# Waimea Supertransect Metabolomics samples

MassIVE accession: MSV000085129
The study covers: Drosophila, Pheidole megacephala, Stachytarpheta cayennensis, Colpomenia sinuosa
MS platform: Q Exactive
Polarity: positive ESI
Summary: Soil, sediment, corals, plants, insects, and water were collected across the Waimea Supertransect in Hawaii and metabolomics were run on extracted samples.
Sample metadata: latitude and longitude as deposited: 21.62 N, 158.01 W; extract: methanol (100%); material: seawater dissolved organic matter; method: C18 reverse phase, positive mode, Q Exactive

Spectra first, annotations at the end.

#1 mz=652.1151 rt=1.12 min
153.0184 18 C7H5O4+
231.0289 2
259.0237 11 C13H7O6+
277.0345 100 C13H9O7+
303.0137 10
321.0238 3
#2 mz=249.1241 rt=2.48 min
188.0942 4
203.1187 6 C12H15N2O+ (loss of CH2O2)
216.0894 7
231.0289 10
231.1131 100 C13H15N2O2+ (loss of H2O)
249.1238 51 C13H17N2O3+ precursor
#3 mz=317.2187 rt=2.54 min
84.0814 21 C5H10N+
88.0876 10 C3H10N3+
102.0918 14 C5H12NO+
119.1182 8 C5H15N2O+
127.0869 40 C6H11N2O+
129.0549 18 C6H9O3+
168.1019 11 C9H14NO2+
171.1602 7 C8H19N4+
182.1187 5 C10H16NO2+
189.1712 43 C8H21N4O+
200.1284 11 C10H18NO3+
211.0870 6
212.1288 21 C11H18NO3+
223.1082 5
229.1550 33 C11H21N2O3+ (loss of C3H8N2O)
230.1392 12 C11H20NO4+ (loss of C3H9N3)
247.1647 13
255.1345 6
286.1763 8 C13H24N3O4+ (loss of CH5N)
299.1019 7
299.2080 17 C14H27N4O3+ (loss of H2O)
317.2185 100 C14H29N4O4+ precursor
#4 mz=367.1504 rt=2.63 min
87.0450 7 C4H7O2+
124.0767 4 C7H10NO+
127.0391 4 C6H7O3+
169.0979 6 C8H13N2O2+
195.0780 5 C9H11N2O3+
221.1149 6 C8H17N2O5+
231.0780 7 C12H11N2O3+
231.1143 8 C13H15N2O2+
257.0932 10 C14H13N2O3+
259.1092 19 C14H15N2O3+
261.0891 6 C13H13N2O4+
275.1031 10 C14H15N2O4+ (loss of C3H8O3)
281.1504 16 C14H21N2O4+ (loss of C3H2O3)
289.1198 5 C15H17N2O4+ (loss of C2H6O3)
291.1365 9
303.0977 40 C15H15N2O5+ (loss of C2H8O2)
317.1154 10 C16H17N2O5+ (loss of CH6O2)
335.1244 100 C16H19N2O6+ (loss of CH4O)
349.0986 5
349.1403 25 C17H21N2O6+ (loss of H2O)
349.1796 5
367.1511 79 C17H23N2O7+ precursor
#5 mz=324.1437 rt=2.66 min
87.0445 1 C4H7O2+
97.0654 1 C6H9O+
101.0605 2 C5H9O2+
115.0395 1 C5H7O3+
129.0554 1 C6H9O3+
150.0776 11
157.0499 2 C7H9O4+
164.0709 2 C9H10NO2+
174.0555 2 C10H8NO2+
190.0871 1 C11H12NO2+
190.1599 1 C13H20N+
192.0657 10 C10H10NO3+
208.1698 4 C13H22NO+
210.0762 8 C10H12NO4+
278.1403 1 C15H20NO4+ (loss of CH2O2)
288.1250 2 C16H18NO4+ (loss of 2 H2O)
301.1917 1
306.0999 1
306.1340 13 C16H20NO5+ (loss of H2O)
306.2070 1
307.0848 1
324.1448 100 C16H22NO6+ precursor
#6 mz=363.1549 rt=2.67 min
101.0600 4
156.0654 2
229.0984 9 C13H13N2O2+
243.1136 2
247.1448 2
257.0919 7 C14H13N2O3+
261.1239 3
271.1085 3
275.1390 30 C15H19N2O3+ (loss of C3H4O3)
276.1474 5
277.1548 3
281.0929 2
299.1027 3
303.1341 32 C16H19N2O4+ (loss of C2H4O2)
313.1193 4
316.1057 3
327.1327 3
331.1290 100 C17H19N2O5+ (loss of CH4O)
345.1081 5
345.1454 4 C18H21N2O5+ (loss of H2O)
363.1556 52 C18H23N2O6+ precursor
#7 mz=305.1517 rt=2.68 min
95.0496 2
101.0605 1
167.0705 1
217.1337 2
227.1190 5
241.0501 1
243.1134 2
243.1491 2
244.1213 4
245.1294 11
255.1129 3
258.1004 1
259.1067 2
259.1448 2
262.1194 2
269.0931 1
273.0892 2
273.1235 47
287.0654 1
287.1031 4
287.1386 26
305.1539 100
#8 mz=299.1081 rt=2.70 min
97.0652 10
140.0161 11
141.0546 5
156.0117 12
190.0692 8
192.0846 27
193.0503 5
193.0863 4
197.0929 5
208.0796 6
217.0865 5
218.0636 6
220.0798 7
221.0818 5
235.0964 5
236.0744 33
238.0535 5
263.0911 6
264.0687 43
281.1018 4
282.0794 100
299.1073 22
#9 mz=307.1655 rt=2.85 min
85.0290 1
185.0933 2 C8H13N2O3+
215.1181 2
216.1266 3
218.1179 1
229.1341 13 C14H17N2O+ (loss of C2H6O3)
231.1493 2 C14H19N2O+ (loss of C2H4O3)
246.1383 1
247.1444 2 C14H19N2O2+ (loss of C2H4O2)
257.1287 8 C15H17N2O2+ (loss of CH6O2)
261.1212 2
261.1600 6 C15H21N2O2+ (loss of CH2O2)
263.1759 2 C15H23N2O2+ (loss of CO2)
264.0990 1
275.1054 3
275.1391 30 C15H19N2O3+ (loss of CH4O)
275.1704 1
289.0363 1
289.0734 2
289.1191 4
289.1547 50 C16H21N2O3+ (loss of H2O)
307.1656 100 C16H23N2O4+ precursor
#10 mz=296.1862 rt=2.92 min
83.0498 1
97.0652 1
99.0447 1
111.0445 2
150.0923 2 C9H12NO+
168.0656 2
168.1023 2
190.0869 2
190.1594 16 C13H20N+
208.1701 8 C13H22NO+ (loss of C3H4O3)
218.0824 1
232.0976 2
236.0915 1
236.1648 47 C14H22NO2+ (loss of C2H4O2)
250.1805 4 C15H24NO2+ (loss of CH2O2)
260.0935 1
264.0873 2
264.1232 6
278.1038 3
278.1397 3
278.1752 2 C16H24NO3+ (loss of H2O)
296.1859 100 C16H26NO4+ precursor
#11 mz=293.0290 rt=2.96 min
163.0390 5 C9H7O3+
177.0184 2
191.0341 19 C10H7O4+
205.0134 9
207.0281 4
219.0291 100 C11H7O5+ (loss of C2H2O3)
233.0443 2
247.0240 28 C12H7O6+ (loss of CH2O2)
247.0979 2
249.0395 2
261.1236 8
265.0346 4
275.0190 7 C13H7O7+ (loss of H2O)
275.0967 3
275.1358 2
276.1598 3
293.0295 54 C13H9O8+ precursor
#12 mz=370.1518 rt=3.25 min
89.0604 28 C4H9O2+
99.0449 23 C5H7O2+
115.0759 100 C6H11O2+
133.0863 17 C6H13O3+
215.1071 19 C14H15O2+
243.1019 21 C15H15O3+
247.0981 16 C14H15O4+
261.1130 19 C15H17O4+
271.1338 28
275.0555 17 C14H11O6+ (loss of C3H13NO2)
275.0923 24 C15H15O5+ (loss of C2H9NO3)
289.1071 35 C16H17O5+ (loss of CH7NO3)
289.1443 27
307.1180 36 C16H19O6+ (loss of CH5NO2)
317.1025 37 C17H17O6+ (loss of 2 H2O + NH3)
317.1393 49
335.0758 19
335.1128 87 C17H19O7+ (loss of H2O + NH3)
335.1501 43
353.1237 52 C17H21O8+ (loss of NH3)
353.1611 24
370.1489 16 C17H24NO8+ precursor

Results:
1 (652.1151): Likely formula C27H22O18 ([M+NH4]+, ion C27H26NO18+). Confidence 0.99.
2 (249.1241): The ion is C13H17N2O3+. Confidence 1.00.
3 (317.2187): Best formula C14H28N4O4 as [M+H]+; not identified further.
4 (367.1504): Likely formula C17H22N2O7 ([M+H]+, ion C17H23N2O7+).
5 (324.1437): The ion is C16H22NO6+.
6 (363.1549): Likely formula C18H22N2O6 ([M+H]+, ion C18H23N2O6+). Confidence 0.94.
7 (305.1517): Unknown.
8 (299.1081): Unknown.
9 (307.1655): The ion is C16H23N2O4+. Confidence 0.99.
10 (296.1862): Level 4: C16H25NO4 | [M+H]+.
11 (293.0290): Likely formula C13H8O8 ([M+H]+, ion C13H9O8+).
Candidates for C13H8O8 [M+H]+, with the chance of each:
Brevifolincarboxylic acid, O=C1CC(C(=O)O)c2c1oc(=O)c1cc(O)c(O)c(O)c21 (15%)
O=C(O)C1Cc2c(oc(=O)c3cc(O)c(O)c(O)c23)C1=O (12%)
O=C(O)Cc1c2c3c(cc(O)c(O)c3oc1=O)C(=O)OC2 (9%)
not listed (64%)
12 (370.1518): Likely formula C17H20O8 ([M+NH4]+, ion C17H24NO8+). Confidence 0.96.
